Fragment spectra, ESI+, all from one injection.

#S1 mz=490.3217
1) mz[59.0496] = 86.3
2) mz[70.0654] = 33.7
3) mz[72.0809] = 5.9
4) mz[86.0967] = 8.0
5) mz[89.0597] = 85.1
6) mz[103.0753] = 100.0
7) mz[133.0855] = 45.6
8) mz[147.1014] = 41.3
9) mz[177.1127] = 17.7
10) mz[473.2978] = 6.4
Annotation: The ion is C21H48NO11+. Class: Organooxygen compounds. Estimated probability 1.00. Retention time: 3.0 min.
Annotated peaks: 177.1127: C8H17O4+; 147.1014: C7H15O3+; 133.0855: C6H13O3+; 103.0753: C5H11O2+; 89.0597: C4H9O2+; 59.0496: C3H7O+

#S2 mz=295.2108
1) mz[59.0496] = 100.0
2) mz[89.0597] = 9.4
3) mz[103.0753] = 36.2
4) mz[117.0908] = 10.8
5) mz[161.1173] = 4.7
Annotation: Likely formula C14H30O6 ([M+H]+, ion C14H31O6+). Class: Organooxygen compounds. Estimated probability 0.99. Retention time: 3.1 min.
Candidates for C14H30O6 [M+H]+, with the chance of each: COCCOCCCOCCCOCCOCCOC (in silico): 8%; CC(O)COCC(C)OCCOC(C)COCC(C)O: 6%; CC(O)COC(C)COCCOCC(C)OCC(C)O: 5%; OCCCOCCCOCCCOCCOCCCO (in silico): 3%; other: 78%
Annotated peaks: 161.1173: C8H17O3+; 117.0908: C6H13O2+; 103.0753: C5H11O2+; 89.0597: C4H9O2+; 59.0496: C3H7O+

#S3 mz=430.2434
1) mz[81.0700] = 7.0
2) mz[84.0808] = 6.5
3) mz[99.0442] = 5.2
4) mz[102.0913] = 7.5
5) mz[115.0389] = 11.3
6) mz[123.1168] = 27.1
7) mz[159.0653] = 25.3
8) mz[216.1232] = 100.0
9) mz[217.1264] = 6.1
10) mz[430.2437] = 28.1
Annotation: The ion is C21H36NO8+. Estimated probability 0.99. Retention time: 3.1 min.
Annotated peaks: 430.2437: C21H36NO8+ (precursor); 216.1232: C10H18NO4+; 159.0653: C7H11O4+; 123.1168: C9H15+; 115.0389: C5H7O3+; 102.0913: C5H12NO+; 99.0442: C5H7O2+; 84.0808: C5H10N+; 81.0700: C6H9+

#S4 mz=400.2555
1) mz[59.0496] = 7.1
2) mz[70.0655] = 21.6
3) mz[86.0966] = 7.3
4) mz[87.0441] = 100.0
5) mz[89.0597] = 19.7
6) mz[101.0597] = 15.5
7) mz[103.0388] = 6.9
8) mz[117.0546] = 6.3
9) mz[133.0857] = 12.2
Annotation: The ion is C17H38NO9+. Estimated probability 0.97. Retention time: 3.1 min.
Annotated peaks: 133.0857: C6H13O3+; 117.0546: C5H9O3+; 103.0388: C4H7O3+; 101.0597: C5H9O2+; 89.0597: C4H9O2+; 87.0441: C4H7O2+; 59.0496: C3H7O+

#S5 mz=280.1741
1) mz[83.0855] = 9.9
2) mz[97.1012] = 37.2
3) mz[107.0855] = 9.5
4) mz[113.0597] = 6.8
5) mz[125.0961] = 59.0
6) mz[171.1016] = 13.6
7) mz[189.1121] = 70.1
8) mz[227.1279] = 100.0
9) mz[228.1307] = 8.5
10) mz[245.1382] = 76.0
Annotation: Likely formula C12H22O6 ([M+NH4]+, ion C12H26NO6+). Estimated probability 0.99. Retention time: 3.1 min.
Annotated peaks: 245.1382: C12H21O5+; 227.1279: C12H19O4+; 189.1121: C9H17O4+; 171.1016: C9H15O3+; 125.0961: C8H13O+; 113.0597: C6H9O2+; 107.0855: C8H11+; 97.1012: C7H13+; 83.0855: C6H11+

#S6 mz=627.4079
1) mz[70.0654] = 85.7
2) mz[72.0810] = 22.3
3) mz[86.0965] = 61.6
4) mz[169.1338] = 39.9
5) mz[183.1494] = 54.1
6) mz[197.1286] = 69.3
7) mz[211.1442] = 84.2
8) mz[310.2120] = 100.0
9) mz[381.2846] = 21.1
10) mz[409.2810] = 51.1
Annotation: Likely formula C30H54N6O8 ([M+H]+, ion C30H55N6O8+). Estimated probability 1.00. Retention time: 3.1 min.
Annotated peaks: 310.2120: C16H28N3O3+; 211.1442: C11H19N2O2+; 197.1286: C10H17N2O2+; 183.1494: C10H19N2O+; 169.1338: C9H17N2O+; 86.0965: C5H12N+; 72.0810: C4H10N+; 70.0654: C4H8N+

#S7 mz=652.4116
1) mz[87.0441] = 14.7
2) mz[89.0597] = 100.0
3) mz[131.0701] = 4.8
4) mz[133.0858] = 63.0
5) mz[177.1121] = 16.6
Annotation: Tentative: HO-PEG14-OH (C28H58O15, [M+NH4]+), OCCOCCOCCOCCOCCOCCOCCOCCOCCOCCOCCOCCOCCOCCO, or a close isomer. Retention time: 3.1 min.
Annotated peaks: 177.1121: C8H17O4+; 133.0858: C6H13O3+; 131.0701: C6H11O3+; 89.0597: C4H9O2+; 87.0441: C4H7O2+

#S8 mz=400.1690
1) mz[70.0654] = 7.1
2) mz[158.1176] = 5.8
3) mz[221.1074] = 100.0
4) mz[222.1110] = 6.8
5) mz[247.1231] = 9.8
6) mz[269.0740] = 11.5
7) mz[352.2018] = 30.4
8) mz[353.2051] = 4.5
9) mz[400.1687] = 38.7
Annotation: Putatively Quetiapine Sulfoxide (C21H25N3O3S, [M+H]+): [O-][S+]1c2ccccc2N=C(N2CCN(CCOCCO)CC2)c2ccccc21. Retention time: 3.1 min.
Annotated peaks: 400.1687: C21H26N3O3S+ (precursor); 352.2018: C21H26N3O2+; 269.0740: C15H13N2OS+; 247.1231: C17H15N2+; 221.1074: C15H13N2+; 158.1176: C8H16NO2+

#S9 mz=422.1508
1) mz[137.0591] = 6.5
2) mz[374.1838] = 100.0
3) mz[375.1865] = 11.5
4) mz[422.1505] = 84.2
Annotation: [M+Na]+ of C21H25N3O3S: Quetiapine Sulfoxide, [O-][S+]1c2ccccc2N=C(N2CCN(CCOCCO)CC2)c2ccccc21. Class: Benzothiazepines. This ion alone may not settle the call. Estimated probability 0.92. Retention time: 3.2 min.
Annotated peaks: 422.1505: C21H25N3NaO3S+ (precursor); 374.1838: C21H25N3NaO2+; 137.0591: C8H9O2+

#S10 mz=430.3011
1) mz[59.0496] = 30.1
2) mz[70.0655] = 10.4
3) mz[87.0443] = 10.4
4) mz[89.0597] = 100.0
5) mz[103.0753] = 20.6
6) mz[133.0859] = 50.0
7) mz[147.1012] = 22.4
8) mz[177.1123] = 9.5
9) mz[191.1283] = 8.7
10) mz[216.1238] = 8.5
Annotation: Likely formula C19H40O9 ([M+NH4]+, ion C19H44NO9+). Class: Organooxygen compounds. Estimated probability 0.95. Retention time: 3.2 min.
Annotated peaks: 216.1238: C10H18NO4+; 191.1283: C9H19O4+; 177.1123: C8H17O4+; 147.1012: C7H15O3+; 133.0859: C6H13O3+; 103.0753: C5H11O2+; 89.0597: C4H9O2+; 87.0443: C4H7O2+; 59.0496: C3H7O+

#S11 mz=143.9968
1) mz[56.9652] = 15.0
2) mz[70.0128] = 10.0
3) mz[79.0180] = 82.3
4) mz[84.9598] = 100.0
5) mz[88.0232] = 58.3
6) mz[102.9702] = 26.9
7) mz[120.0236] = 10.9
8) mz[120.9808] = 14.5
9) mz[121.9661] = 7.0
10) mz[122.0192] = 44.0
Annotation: No annotation. Retention time: 3.2 min.

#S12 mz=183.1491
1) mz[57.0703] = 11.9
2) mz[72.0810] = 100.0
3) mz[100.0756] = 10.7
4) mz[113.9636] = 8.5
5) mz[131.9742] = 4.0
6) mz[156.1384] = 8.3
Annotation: The ion is C10H19N2O+. Estimated probability 1.00. Retention time: 3.2 min.
Annotated peaks: 156.1384: C9H18NO+; 100.0756: C5H10NO+; 72.0810: C4H10N+; 57.0703: C4H9+

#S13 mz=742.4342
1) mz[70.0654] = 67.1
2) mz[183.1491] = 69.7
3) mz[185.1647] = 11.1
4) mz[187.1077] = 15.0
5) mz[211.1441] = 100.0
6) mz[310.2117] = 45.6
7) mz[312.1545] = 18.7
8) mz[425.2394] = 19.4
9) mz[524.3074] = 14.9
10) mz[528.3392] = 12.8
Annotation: Likely formula C34H59N7O11 ([M+H]+, ion C34H60N7O11+). Class: Carboxylic acids and derivatives. Estimated probability 1.00. Retention time: 3.2 min.
Annotated peaks: 312.1545: C14H22N3O5+; 310.2117: C16H28N3O3+; 211.1441: C11H19N2O2+; 187.1077: C8H15N2O3+; 185.1647: C10H21N2O+; 183.1491: C10H19N2O+; 70.0654: C4H8N+

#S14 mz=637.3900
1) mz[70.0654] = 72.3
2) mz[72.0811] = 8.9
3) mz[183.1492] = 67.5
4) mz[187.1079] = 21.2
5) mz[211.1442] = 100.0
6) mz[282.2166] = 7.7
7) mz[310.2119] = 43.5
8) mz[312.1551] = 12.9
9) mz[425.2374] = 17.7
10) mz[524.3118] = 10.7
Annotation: Likely formula C31H52N6O8 ([M+H]+, ion C31H53N6O8+). Estimated probability 0.99. Retention time: 3.2 min.
Annotated peaks: 524.3118: C30H42N3O5+; 312.1551: C14H22N3O5+; 310.2119: C16H28N3O3+; 282.2166: C15H28N3O2+; 211.1442: C11H19N2O2+; 187.1079: C8H15N2O3+; 183.1492: C10H19N2O+; 72.0811: C4H10N+; 70.0654: C4H8N+

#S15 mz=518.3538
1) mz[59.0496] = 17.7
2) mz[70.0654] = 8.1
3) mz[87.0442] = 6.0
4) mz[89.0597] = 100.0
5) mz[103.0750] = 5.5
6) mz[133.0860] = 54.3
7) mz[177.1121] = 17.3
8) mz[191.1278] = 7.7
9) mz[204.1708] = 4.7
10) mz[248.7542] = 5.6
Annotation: Likely formula C23H48O11 ([M+NH4]+, ion C23H52NO11+). Class: Organooxygen compounds. Estimated probability 0.96. Retention time: 3.4 min.
Annotated peaks: 191.1278: C9H19O4+; 177.1121: C8H17O4+; 133.0860: C6H13O3+; 103.0750: C5H11O2+; 89.0597: C4H9O2+; 87.0442: C4H7O2+; 59.0496: C3H7O+

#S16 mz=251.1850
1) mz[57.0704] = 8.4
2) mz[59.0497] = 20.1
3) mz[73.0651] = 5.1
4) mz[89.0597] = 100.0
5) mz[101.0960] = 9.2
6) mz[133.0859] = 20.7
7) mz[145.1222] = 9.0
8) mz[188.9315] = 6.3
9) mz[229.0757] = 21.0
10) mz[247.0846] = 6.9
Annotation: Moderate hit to Tetraethyleneglycol monobutyl ether, CCCCOCCOCCOCCOCCO; C12H26O5 as [M+H]+. The formula is firmer than the structure. Retention time: 3.4 min.
Annotated peaks: 145.1222: C8H17O2+; 133.0859: C6H13O3+; 101.0960: C6H13O+; 89.0597: C4H9O2+; 73.0651: C4H9O+; 59.0497: C3H7O+; 57.0704: C4H9+

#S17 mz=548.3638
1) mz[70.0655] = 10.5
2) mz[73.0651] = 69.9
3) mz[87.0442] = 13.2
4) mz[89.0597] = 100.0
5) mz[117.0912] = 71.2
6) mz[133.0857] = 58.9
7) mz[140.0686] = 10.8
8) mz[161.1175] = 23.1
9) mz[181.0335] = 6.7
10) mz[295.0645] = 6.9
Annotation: Likely formula C24H50O12 ([M+NH4]+, ion C24H54NO12+). Class: Organooxygen compounds. Estimated probability 0.97. Retention time: 3.4 min.
Candidates for C24H50O12 [M+NH4]+, with the chance of each: CCOCCOCCOCCOCCOCCOCCOCCOCCOCCOCCOCCO (in silico): 20%; CCC(O)COCCOCCOCCOCCOCCOCCOCCOCCOCCOCCO: 3%; other: 77%
Annotated peaks: 181.0335: C5H9O7+; 161.1175: C8H17O3+; 133.0857: C6H13O3+; 117.0912: C6H13O2+; 89.0597: C4H9O2+; 87.0442: C4H7O2+; 73.0651: C4H9O+

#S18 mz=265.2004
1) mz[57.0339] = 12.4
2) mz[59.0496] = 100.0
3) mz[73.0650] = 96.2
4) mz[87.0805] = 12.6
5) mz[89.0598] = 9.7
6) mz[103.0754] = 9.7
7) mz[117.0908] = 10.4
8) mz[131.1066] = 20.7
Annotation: Likely formula C13H28O5 ([M+H]+, ion C13H29O5+). Class: Organooxygen compounds. Estimated probability 0.99. Retention time: 3.4 min.
Candidates for C13H28O5 [M+H]+, with the chance of each: 3-[3-[3-(3-methoxypropoxy)propoxy]propoxy]propan-1-ol, COCCCOCCCOCCCOCCCO: 14%; CCOCCOCCCOCCCOCCCO (in silico): 5%; other: 81%
Annotated peaks: 131.1066: C7H15O2+; 117.0908: C6H13O2+; 103.0754: C5H11O2+; 89.0598: C4H9O2+; 87.0805: C5H11O+; 73.0650: C4H9O+; 59.0496: C3H7O+; 57.0339: C3H5O+

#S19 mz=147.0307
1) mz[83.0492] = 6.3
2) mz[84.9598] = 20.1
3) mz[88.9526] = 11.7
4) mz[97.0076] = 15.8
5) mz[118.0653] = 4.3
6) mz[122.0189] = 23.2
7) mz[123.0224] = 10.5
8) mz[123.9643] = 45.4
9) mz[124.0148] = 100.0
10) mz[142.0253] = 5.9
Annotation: No confident match or formula. Retention time: 3.5 min.

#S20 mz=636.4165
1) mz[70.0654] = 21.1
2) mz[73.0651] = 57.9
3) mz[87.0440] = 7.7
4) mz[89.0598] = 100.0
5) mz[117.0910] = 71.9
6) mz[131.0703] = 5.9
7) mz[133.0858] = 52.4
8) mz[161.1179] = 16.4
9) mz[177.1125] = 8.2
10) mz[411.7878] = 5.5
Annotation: The ion is C28H62NO14+. Class: Organooxygen compounds. Estimated probability 0.91. Retention time: 3.5 min.
Annotated peaks: 177.1125: C8H17O4+; 161.1179: C8H17O3+; 133.0858: C6H13O3+; 131.0703: C6H11O3+; 117.0910: C6H13O2+; 89.0598: C4H9O2+; 87.0440: C4H7O2+; 73.0651: C4H9O+

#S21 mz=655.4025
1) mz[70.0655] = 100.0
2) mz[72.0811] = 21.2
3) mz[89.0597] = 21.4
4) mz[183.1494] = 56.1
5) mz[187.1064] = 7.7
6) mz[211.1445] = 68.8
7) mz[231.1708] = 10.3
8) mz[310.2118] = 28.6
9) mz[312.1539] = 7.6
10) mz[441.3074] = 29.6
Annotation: Likely formula C31H54N6O9 ([M+H]+, ion C31H55N6O9+). Estimated probability 0.99. Retention time: 3.6 min.
Annotated peaks: 310.2118: C16H28N3O3+; 231.1708: C11H23N2O3+; 211.1445: C11H19N2O2+; 183.1494: C10H19N2O+; 72.0811: C4H10N+; 70.0655: C4H8N+

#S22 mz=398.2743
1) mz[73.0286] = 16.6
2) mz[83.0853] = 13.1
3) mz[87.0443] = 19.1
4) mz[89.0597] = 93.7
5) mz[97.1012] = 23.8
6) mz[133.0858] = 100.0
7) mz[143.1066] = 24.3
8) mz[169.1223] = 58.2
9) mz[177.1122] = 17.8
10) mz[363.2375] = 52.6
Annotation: Likely formula C18H36O8 ([M+NH4]+, ion C18H40NO8+). Estimated probability 0.99. Retention time: 3.6 min.
Annotated peaks: 363.2375: C18H35O7+; 177.1122: C8H17O4+; 169.1223: C10H17O2+; 143.1066: C8H15O2+; 133.0858: C6H13O3+; 97.1012: C7H13+; 89.0597: C4H9O2+; 87.0443: C4H7O2+; 83.0853: C6H11+; 73.0286: C3H5O2+

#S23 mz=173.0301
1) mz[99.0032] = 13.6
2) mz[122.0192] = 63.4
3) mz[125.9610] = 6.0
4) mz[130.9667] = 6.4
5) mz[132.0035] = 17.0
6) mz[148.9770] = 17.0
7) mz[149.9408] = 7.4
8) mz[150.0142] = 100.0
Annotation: No annotation. Retention time: 3.7 min.

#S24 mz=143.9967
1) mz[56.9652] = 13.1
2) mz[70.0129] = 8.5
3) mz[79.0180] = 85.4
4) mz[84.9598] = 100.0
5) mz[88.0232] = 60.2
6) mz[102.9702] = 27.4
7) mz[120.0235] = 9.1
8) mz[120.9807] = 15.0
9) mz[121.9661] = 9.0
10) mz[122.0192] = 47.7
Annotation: Unassigned. Retention time: 3.7 min.

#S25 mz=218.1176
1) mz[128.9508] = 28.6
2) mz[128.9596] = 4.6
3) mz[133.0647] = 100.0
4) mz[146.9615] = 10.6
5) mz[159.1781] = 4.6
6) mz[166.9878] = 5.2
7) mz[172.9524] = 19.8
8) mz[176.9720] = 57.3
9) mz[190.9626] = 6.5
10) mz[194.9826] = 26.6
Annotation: Unknown. Retention time: 3.7 min.

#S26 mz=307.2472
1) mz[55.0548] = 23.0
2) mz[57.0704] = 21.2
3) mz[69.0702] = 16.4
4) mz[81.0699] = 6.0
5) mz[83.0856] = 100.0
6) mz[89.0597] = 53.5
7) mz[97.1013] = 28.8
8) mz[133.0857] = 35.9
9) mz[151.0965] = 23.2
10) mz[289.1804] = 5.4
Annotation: Likely formula C16H34O5 ([M+H]+, ion C16H35O5+). Estimated probability 0.92. Retention time: 4.0 min.
Candidates for C16H34O5 [M+H]+, with the chance of each: 10-[2-[2-(2-hydroxyethoxy)ethoxy]ethoxy]decan-1-ol, OCCCCCCCCCCOCCOCCOCCO (in silico): 13%; other: 87%
Annotated peaks: 151.0965: C6H15O4+; 133.0857: C6H13O3+; 97.1013: C7H13+; 89.0597: C4H9O2+; 83.0856: C6H11+; 81.0699: C6H9+; 69.0702: C5H9+; 57.0704: C4H9+; 55.0548: C4H7+

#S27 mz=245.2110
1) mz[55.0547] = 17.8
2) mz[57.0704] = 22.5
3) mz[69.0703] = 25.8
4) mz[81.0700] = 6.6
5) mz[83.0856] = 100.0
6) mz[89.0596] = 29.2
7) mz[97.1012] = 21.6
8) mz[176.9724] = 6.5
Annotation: Likely formula C14H28O3 ([M+H]+, ion C14H29O3+). Class: Prenol lipids. Estimated probability 0.98. Retention time: 4.1 min.
Candidates for C14H28O3 [M+H]+, with the chance of each: CC1CCC(C(C)C)C(OCC(C)(O)CO)C1: 41%; 10-hydroxydecyl 2-methylpropanoate, CC(C)C(=O)OCCCCCCCCCCO: 10%; other: 49%
Annotated peaks: 97.1012: C7H13+; 83.0856: C6H11+; 81.0700: C6H9+; 69.0703: C5H9+; 57.0704: C4H9+; 55.0547: C4H7+

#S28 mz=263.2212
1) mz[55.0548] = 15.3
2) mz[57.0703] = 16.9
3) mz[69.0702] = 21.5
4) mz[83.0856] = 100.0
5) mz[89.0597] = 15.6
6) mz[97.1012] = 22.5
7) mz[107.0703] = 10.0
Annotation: Likely formula C14H30O4 ([M+H]+, ion C14H31O4+). Estimated probability 0.96. Retention time: 4.1 min.
Candidates for C14H30O4 [M+H]+, with the chance of each: 1-[2-(2-hydroxyethoxy)ethoxy]decan-2-ol, CCCCCCCCC(O)COCCOCCO: 8%; OCCCCCCCCCCOCCOCCO (in silico): 7%; other: 85%
Annotated peaks: 107.0703: C4H11O3+; 97.1012: C7H13+; 83.0856: C6H11+; 69.0702: C5H9+; 57.0703: C4H9+; 55.0548: C4H7+

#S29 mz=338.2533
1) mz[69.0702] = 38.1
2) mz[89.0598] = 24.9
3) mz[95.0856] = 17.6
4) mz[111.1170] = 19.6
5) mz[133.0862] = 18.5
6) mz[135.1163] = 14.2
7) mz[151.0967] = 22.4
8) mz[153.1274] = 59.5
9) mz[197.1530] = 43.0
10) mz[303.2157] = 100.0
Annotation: Likely formula C16H32O6 ([M+NH4]+, ion C16H36NO6+). Estimated probability 0.99. Retention time: 4.1 min.
Annotated peaks: 303.2157: C16H31O5+; 153.1274: C10H17O+; 151.0967: C6H15O4+; 135.1163: C10H15+; 133.0862: C6H13O3+; 111.1170: C8H15+; 95.0856: C7H11+; 89.0598: C4H9O2+; 69.0702: C5H9+

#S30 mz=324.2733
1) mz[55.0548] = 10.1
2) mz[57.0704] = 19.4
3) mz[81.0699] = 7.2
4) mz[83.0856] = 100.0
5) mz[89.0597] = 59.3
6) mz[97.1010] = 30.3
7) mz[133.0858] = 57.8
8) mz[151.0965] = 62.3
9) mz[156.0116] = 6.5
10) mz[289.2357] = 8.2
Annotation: Likely formula C16H34O5 ([M+NH4]+, ion C16H38NO5+). Estimated probability 0.97. Retention time: 4.1 min.
Candidates for C16H34O5 [M+NH4]+, with the chance of each: 10-[2-[2-(2-hydroxyethoxy)ethoxy]ethoxy]decan-1-ol, OCCCCCCCCCCOCCOCCOCCO (in silico): 15%; 1-[2-[2-(2-hydroxyethoxy)ethoxy]ethoxy]decan-2-ol, CCCCCCCCC(O)COCCOCCOCCO: 5%; other: 80%
Annotated peaks: 151.0965: C6H15O4+; 133.0858: C6H13O3+; 97.1010: C7H13+; 89.0597: C4H9O2+; 83.0856: C6H11+; 81.0699: C6H9+; 57.0704: C4H9+; 55.0548: C4H7+

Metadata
Source: Homo sapiens
Acquired on: Q Exactive
Preparation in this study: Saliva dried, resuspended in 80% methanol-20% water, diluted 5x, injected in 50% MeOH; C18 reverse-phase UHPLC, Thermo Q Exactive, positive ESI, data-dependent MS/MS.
Extract: 80% methanol
Material: saliva
Time: 12:00 h
Study: SEED - Saliva Dataset
